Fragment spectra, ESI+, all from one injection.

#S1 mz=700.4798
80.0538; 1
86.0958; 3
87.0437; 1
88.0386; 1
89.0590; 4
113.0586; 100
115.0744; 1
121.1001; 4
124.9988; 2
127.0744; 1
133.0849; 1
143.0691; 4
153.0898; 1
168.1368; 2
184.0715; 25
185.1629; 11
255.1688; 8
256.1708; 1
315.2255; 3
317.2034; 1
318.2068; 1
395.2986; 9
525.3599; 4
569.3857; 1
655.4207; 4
No confident match or formula. RT 313 s.

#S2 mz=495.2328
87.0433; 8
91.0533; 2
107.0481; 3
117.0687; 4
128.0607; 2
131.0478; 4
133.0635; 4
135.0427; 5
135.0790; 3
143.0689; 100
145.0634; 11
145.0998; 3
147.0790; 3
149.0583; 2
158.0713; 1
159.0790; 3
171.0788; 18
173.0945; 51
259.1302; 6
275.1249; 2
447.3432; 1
Composition C29H35O7+; not identified further. Class: Benzene and substituted derivatives. Confidence 1.00. RT 313 s.
Fragment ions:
259.1302: C16H19O3+
173.0945: C12H13O+
171.0788: C12H11O+
145.0634: C10H9O+
143.0689: C7H11O3+
135.0427: C8H7O2+
87.0433: C4H7O2+

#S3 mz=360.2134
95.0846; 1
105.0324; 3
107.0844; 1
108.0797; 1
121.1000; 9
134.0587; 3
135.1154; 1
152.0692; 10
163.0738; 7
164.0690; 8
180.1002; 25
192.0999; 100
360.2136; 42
Composition C21H30NO4+; not identified further. Confidence 1.00. RT 317 s.
Fragment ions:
360.2136: C21H30NO4+ precursor
192.0999: C11H14NO2+ (C10H16O2 lost)
180.1002: C10H14NO2+ (C11H16O2 lost)
164.0690: C9H10NO2+ (C12H20O2 lost)
163.0738: C10H11O2+ (C11H19NO2 lost)
152.0692: C8H10NO2+
121.1000: C9H13+

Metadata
Organism: Homo sapiens
Instrument: Q Exactive
Sample: clinical group: no disease reported; extract: methanol-water (1:1); material: tooth powder; method: C18 reverse phase, ESI positive, Q Exactive
Study: phase2 1000 teeth
Keywords: Teeth, Stains
